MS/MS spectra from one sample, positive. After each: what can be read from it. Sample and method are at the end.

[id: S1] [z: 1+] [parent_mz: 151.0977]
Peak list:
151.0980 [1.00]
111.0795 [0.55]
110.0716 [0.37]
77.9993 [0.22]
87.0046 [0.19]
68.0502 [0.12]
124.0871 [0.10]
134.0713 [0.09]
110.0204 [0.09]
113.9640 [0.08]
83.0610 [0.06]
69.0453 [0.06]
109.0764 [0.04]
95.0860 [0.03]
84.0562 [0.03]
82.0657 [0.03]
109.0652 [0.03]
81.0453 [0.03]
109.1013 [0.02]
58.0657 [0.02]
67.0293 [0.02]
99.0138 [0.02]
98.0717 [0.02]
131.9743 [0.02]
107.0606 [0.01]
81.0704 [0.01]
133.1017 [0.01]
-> The ion is C7H11N4+. RT = 1011 s.
Peak assignments: 151.0980 precursor | 134.0713 C7H8N3+ (loss of NH3) | 124.0871 C6H10N3+ (loss of HCN) | 110.0716 C5H8N3+ (loss of C2H3N) | 109.0764 C6H9N2+ (loss of CH2N2) | 84.0562 C3H6N3+ (loss of C4H5N) | 83.0610 C4H7N2+ (loss of C3H4N2) | 82.0657 C5H8N+ (loss of C2H3N3) | 81.0453 C4H5N2+ (loss of C3H6N2) | 69.0453 C3H5N2+ (loss of C4H6N2) | 68.0502 C4H6N+ (loss of C3H5N3)

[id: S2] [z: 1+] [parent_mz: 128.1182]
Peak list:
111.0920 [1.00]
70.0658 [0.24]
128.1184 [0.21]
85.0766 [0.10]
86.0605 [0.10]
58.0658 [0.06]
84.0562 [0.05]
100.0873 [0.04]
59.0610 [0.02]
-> The ion is C6H14N3+. RT = 1016 s.
Chance of each structure for C6H13N3 [M+H]+: (2-methyl-1,4,5,6-tetrahydropyrimidin-6-yl)methanamine, CC1=NCCC(CN)N1, p=12% | 3-(3-aminopropylamino)propanenitrile, N#CCCNCCCN, p=6% | none of these, p=82%
Peak assignments: 128.1184 precursor | 111.0920 C6H11N2+ (loss of NH3) | 100.0873 C4H10N3+ (loss of C2H4) | 85.0766 C4H9N2+ (loss of C2H5N) | 84.0562 C3H6N3+ (loss of C3H8) | 70.0658 C4H8N+ (loss of C2H6N2) | 58.0658 C3H8N+ (loss of C3H6N2)

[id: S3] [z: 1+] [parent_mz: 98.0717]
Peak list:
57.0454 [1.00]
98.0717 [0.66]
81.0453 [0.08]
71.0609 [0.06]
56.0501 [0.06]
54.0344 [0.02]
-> The ion is C4H8N3+. RT = 1015 s.
Peak assignments: 98.0717 precursor | 81.0453 C4H5N2+ (loss of NH3) | 71.0609 C3H7N2+ (loss of HCN) | 57.0454 C2H5N2+ (loss of C2H3N) | 56.0501 C3H6N+ (loss of CH2N2)

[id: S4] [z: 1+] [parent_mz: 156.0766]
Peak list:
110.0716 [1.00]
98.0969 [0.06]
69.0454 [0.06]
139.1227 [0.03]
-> Ion C6H10N3O2+, likely [M+H]+ of C6H9N3O2; structure open. RT = 1014 s.
Chance of each structure for C6H9N3O2 [M+H]+: histidine, NC(Cc1c[nH]cn1)C(=O)O, p=29% | 2-(1H-imidazol-5-ylamino)propanoic acid, CC(Nc1cnc[nH]1)C(=O)O, p=8% | none of these, p=63%
Peak assignments: 110.0716 C5H8N3+ (loss of CH2O2) | 69.0454 C3H5N2+ (loss of C3H5NO2)

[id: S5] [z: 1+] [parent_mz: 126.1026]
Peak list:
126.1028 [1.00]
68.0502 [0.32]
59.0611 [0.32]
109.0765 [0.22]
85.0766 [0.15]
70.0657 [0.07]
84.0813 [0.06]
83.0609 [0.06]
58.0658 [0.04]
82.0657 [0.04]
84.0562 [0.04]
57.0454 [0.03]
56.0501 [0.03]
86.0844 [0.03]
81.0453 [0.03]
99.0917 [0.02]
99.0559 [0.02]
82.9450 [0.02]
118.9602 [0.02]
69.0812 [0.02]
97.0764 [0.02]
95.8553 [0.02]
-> The ion is C6H12N3+. RT = 1012 s.
Peak assignments: 126.1028 precursor | 109.0765 C6H9N2+ (loss of NH3) | 99.0917 C5H11N2+ (loss of HCN) | 97.0764 C5H9N2+ (loss of CH3N) | 85.0766 C4H9N2+ (loss of C2H3N) | 84.0813 C5H10N+ (loss of CH2N2) | 84.0562 C3H6N3+ (loss of C3H6) | 83.0609 C4H7N2+ (loss of C2H5N) | 82.0657 C5H8N+ (loss of CH4N2) | 81.0453 C4H5N2+ (loss of C2H7N) | 70.0657 C4H8N+ (loss of C2H4N2) | 68.0502 C4H6N+ (loss of C2H6N2) | 59.0611 C2H7N2+ (loss of C4H5N) | 58.0658 C3H8N+ (loss of C3H4N2) | 57.0454 C2H5N2+ (loss of C4H7N) | 56.0501 C3H6N+ (loss of C3H6N2)

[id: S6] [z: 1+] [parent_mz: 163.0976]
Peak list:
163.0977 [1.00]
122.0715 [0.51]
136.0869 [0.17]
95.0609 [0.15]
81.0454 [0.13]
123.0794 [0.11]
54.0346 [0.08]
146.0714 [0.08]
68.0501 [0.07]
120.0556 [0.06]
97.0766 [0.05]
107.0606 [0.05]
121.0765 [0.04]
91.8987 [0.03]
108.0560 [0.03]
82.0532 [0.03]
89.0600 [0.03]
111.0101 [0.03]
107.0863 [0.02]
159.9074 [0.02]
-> The ion is C8H11N4+. RT = 1015 s.
Peak assignments: 163.0977 precursor | 146.0714 C8H8N3+ (loss of NH3) | 136.0869 C7H10N3+ (loss of HCN) | 123.0794 C6H9N3+• | 122.0715 C6H8N3+ (loss of C2H3N) | 121.0765 C7H9N2+ (loss of CH2N2) | 120.0556 C6H6N3+ (loss of C2H5N) | 108.0560 C5H6N3+ (loss of C3H5N) | 107.0606 C6H7N2+ (loss of C2H4N2) | 97.0766 C5H9N2+ (loss of C3H2N2) | 95.0609 C5H7N2+ (loss of C3H4N2) | 81.0454 C4H5N2+ (loss of C4H6N2) | 68.0501 C4H6N+ (loss of C4H5N3) | 54.0346 C3H4N+ (loss of C5H7N3)

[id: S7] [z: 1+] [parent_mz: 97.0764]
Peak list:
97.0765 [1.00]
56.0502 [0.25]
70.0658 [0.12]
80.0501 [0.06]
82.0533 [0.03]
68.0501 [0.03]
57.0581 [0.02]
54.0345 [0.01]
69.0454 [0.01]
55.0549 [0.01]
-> The ion is C5H9N2+. RT = 1015 s.
Peak assignments: 97.0765 precursor | 80.0501 C5H6N+ (loss of NH3) | 70.0658 C4H8N+ (loss of HCN) | 69.0454 C3H5N2+ (loss of C2H4) | 68.0501 C4H6N+ (loss of CH3N) | 56.0502 C3H6N+ (loss of C2H3N) | 54.0345 C3H4N+ (loss of C2H5N)

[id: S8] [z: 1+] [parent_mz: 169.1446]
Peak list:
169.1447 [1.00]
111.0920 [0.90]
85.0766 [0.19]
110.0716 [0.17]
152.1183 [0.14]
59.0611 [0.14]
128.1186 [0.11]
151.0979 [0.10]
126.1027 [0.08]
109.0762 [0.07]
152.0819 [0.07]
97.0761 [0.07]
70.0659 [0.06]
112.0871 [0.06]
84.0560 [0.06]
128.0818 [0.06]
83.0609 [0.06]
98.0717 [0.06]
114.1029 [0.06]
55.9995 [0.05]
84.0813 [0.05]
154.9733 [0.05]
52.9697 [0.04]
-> The ion is C8H17N4+. RT = 1014 s.
Peak assignments: 169.1447 precursor | 152.1183 C8H14N3+ (loss of NH3) | 128.1186 C6H14N3+ (loss of C2H3N) | 126.1027 C6H12N3+ (loss of C2H5N) | 114.1029 C5H12N3+ (loss of C3H5N) | 112.0871 C5H10N3+ (loss of C3H7N) | 111.0920 C6H11N2+ (loss of C2H6N2) | 110.0716 C5H8N3+ (loss of C3H9N) | 109.0762 C6H9N2+ (loss of C2H8N2) | 98.0717 C4H8N3+ (loss of C4H9N) | 97.0761 C5H9N2+ (loss of C3H8N2) | 85.0766 C4H9N2+ (loss of C4H8N2) | 84.0813 C5H10N+ (loss of C3H7N3) | 84.0560 C3H6N3+ (loss of C5H11N) | 83.0609 C4H7N2+ (loss of C4H10N2) | 70.0659 C4H8N+ (loss of C4H9N3) | 59.0611 C2H7N2+ (loss of C6H10N2)

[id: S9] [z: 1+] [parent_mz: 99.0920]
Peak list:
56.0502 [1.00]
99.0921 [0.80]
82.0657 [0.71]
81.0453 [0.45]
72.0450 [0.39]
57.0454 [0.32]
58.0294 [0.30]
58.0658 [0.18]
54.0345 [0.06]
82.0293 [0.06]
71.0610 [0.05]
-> The ion is C5H11N2+. RT = 1014 s.
Peak assignments: 99.0921 precursor | 82.0657 C5H8N+ (loss of NH3) | 71.0610 C3H7N2+ (loss of C2H4) | 58.0658 C3H8N+ (loss of C2H3N) | 57.0454 C2H5N2+ (loss of C3H6) | 56.0502 C3H6N+ (loss of C2H5N) | 54.0345 C3H4N+ (loss of C2H7N)

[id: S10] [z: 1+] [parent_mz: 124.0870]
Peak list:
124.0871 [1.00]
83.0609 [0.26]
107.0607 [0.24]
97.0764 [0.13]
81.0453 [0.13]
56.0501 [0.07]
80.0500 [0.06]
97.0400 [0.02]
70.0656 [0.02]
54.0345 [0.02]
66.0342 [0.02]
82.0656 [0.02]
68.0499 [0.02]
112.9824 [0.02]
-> The ion is C6H10N3+. RT = 1018 s.
Peak assignments: 124.0871 precursor | 107.0607 C6H7N2+ (loss of NH3) | 97.0764 C5H9N2+ (loss of HCN) | 83.0609 C4H7N2+ (loss of C2H3N) | 82.0656 C5H8N+ (loss of CH2N2) | 81.0453 C4H5N2+ (loss of C2H5N) | 80.0500 C5H6N+ (loss of CH4N2) | 70.0656 C4H8N+ (loss of C2H2N2) | 68.0499 C4H6N+ (loss of C2H4N2) | 66.0342 C4H4N+ (loss of C2H6N2) | 56.0501 C3H6N+ (loss of C3H4N2) | 54.0345 C3H4N+ (loss of C3H6N2)

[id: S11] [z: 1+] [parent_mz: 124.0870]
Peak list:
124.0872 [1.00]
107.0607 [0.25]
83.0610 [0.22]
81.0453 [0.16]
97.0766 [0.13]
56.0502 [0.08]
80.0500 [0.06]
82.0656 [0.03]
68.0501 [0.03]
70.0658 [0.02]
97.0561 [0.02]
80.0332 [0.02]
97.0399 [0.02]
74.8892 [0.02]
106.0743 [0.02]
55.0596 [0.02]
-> The ion is C6H10N3+. RT = 1008 s.
Peak assignments: 124.0872 precursor | 107.0607 C6H7N2+ (loss of NH3) | 97.0766 C5H9N2+ (loss of HCN) | 83.0610 C4H7N2+ (loss of C2H3N) | 82.0656 C5H8N+ (loss of CH2N2) | 81.0453 C4H5N2+ (loss of C2H5N) | 80.0500 C5H6N+ (loss of CH4N2) | 70.0658 C4H8N+ (loss of C2H2N2) | 68.0501 C4H6N+ (loss of C2H4N2) | 56.0502 C3H6N+ (loss of C3H4N2)

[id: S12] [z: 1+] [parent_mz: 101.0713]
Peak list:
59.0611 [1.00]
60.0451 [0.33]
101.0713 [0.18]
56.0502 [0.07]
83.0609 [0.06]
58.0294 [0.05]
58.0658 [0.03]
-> The ion is C4H9N2O+. RT = 1015 s.
Peak assignments: 101.0713 precursor | 83.0609 C4H7N2+ (loss of H2O) | 60.0451 C2H6NO+ (loss of C2H3N) | 59.0611 C2H7N2+ (loss of C2H2O) | 58.0294 C2H4NO+ (loss of C2H5N) | 56.0502 C3H6N+ (loss of CH3NO)

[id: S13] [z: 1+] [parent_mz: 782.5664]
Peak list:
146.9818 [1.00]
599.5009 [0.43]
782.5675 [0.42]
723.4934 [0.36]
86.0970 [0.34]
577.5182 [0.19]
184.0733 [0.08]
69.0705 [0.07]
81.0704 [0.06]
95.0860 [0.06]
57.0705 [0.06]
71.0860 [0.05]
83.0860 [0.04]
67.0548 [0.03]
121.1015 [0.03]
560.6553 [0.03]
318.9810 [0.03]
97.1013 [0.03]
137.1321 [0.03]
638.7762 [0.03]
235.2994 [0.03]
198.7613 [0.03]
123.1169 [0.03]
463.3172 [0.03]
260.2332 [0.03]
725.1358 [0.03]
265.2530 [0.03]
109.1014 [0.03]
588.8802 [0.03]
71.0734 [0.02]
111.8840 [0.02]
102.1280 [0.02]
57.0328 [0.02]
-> Best ion formula, uncertain: C42H82NNaO8P+. RT = 1009 s.
Peak assignments: 782.5675 precursor | 723.4934 C39H73NaO8P+ (loss of C3H9N) | 599.5009 C37H68NaO4+ (loss of C5H14NO4P) | 146.9818 C2H5NaO4P+ | 95.0860 C7H11+ | 86.0970 C5H12N+ | 83.0860 C6H11+ | 81.0704 C6H9+ | 71.0860 C5H11+ | 69.0705 C5H9+ | 57.0705 C4H9+

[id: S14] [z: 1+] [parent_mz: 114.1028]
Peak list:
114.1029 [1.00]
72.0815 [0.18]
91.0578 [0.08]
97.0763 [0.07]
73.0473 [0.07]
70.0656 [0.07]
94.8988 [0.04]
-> The ion is C5H12N3+. RT = 1009 s.
Chance of each structure for C5H11N3 [M+H]+: pyrrolidine-1-carboximidamide, N=C(N)N1CCCC1, p=8% | 4,5-dimethyl-4,5-dihydro-1H-imidazol-2-amine, CC1N=C(N)NC1C, p=3% | 4,5,6,7-tetrahydro-1H-1,3-diazepin-2-amine, NC1=NCCCCN1, p=3% | none of these, p=86%
Peak assignments: 114.1029 precursor | 97.0763 C5H9N2+ (loss of NH3) | 72.0815 C4H10N+ (loss of CH2N2) | 70.0656 C4H8N+ (loss of CH4N2)

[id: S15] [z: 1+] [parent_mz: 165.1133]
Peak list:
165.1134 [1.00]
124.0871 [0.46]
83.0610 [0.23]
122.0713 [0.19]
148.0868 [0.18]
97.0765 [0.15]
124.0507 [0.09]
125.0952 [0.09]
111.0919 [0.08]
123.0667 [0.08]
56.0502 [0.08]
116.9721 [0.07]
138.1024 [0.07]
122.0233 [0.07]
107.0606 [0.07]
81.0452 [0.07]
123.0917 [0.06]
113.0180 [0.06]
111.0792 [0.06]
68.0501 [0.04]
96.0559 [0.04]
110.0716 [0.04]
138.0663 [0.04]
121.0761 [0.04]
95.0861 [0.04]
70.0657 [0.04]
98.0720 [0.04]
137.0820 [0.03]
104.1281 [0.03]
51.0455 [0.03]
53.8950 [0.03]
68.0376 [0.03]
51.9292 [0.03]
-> The ion is C8H13N4+. RT = 1014 s.
Peak assignments: 165.1134 precursor | 148.0868 C8H10N3+ (loss of NH3) | 138.1024 C7H12N3+ (loss of HCN) | 137.0820 C6H9N4+ (loss of C2H4) | 124.0871 C6H10N3+ (loss of C2H3N) | 123.0917 C7H11N2+ (loss of CH2N2) | 123.0667 C5H7N4+ (loss of C3H6) | 122.0713 C6H8N3+ (loss of C2H5N) | 121.0761 C7H9N2+ (loss of CH4N2) | 111.0919 C6H11N2+ (loss of C2H2N2) | 110.0716 C5H8N3+ (loss of C3H5N) | 107.0606 C6H7N2+ (loss of C2H6N2) | 98.0720 C4H8N3+ (loss of C4H5N) | 97.0765 C5H9N2+ (loss of C3H4N2) | 96.0559 C4H6N3+ (loss of C4H7N) | 83.0610 C4H7N2+ (loss of C4H6N2) | 81.0452 C4H5N2+ (loss of C4H8N2) | 70.0657 C4H8N+ (loss of C4H5N3) | 68.0501 C4H6N+ (loss of C4H7N3) | 56.0502 C3H6N+ (loss of C5H7N3)

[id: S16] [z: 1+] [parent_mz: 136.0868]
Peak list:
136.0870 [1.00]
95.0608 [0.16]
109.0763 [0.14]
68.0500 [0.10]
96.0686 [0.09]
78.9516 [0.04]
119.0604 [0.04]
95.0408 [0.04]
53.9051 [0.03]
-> The ion is C7H10N3+. RT = 1010 s.
Peak assignments: 136.0870 precursor | 119.0604 C7H7N2+ (loss of NH3) | 109.0763 C6H9N2+ (loss of HCN) | 95.0608 C5H7N2+ (loss of C2H3N) | 68.0500 C4H6N+ (loss of C3H4N2)

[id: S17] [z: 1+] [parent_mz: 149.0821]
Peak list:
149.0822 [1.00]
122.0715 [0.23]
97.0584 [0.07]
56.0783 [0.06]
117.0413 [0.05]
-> Ion C7H9N4+, likely [M+H]+ of C7H8N4; structure open. RT = 1015 s.
Chance of each structure for C7H8N4 [M+H]+: 6-methyl-8-methylidene-7,9-dihydropurine, C=C1Nc2ncnc(C)c2N1, p=15% | N#CC1CCCn2ncnc21, p=4% | 5,7-Dimethyl-[1,2,4]triazolo[4,3-a]pyrimidine, Cc1cc(C)n2cnnc2n1, p=3% | none of these, p=78%
Peak assignments: 149.0822 precursor | 122.0715 C6H8N3+ (loss of HCN)

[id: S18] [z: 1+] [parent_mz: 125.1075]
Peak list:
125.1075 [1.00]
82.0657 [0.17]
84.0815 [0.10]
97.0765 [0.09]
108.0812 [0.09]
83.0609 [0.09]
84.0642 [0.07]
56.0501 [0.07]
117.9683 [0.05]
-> The ion is C7H13N2+. RT = 1013 s.
Peak assignments: 125.1075 precursor | 108.0812 C7H10N+ (loss of NH3) | 97.0765 C5H9N2+ (loss of C2H4) | 84.0815 C5H10N+ (loss of C2H3N) | 83.0609 C4H7N2+ (loss of C3H6) | 82.0657 C5H8N+ (loss of C2H5N) | 56.0501 C3H6N+ (loss of C4H7N)

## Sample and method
MS platform: Q Exactive
Run type: blank
Method: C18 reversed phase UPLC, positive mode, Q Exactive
Project: Massive Cotton pos gutcontent faeces
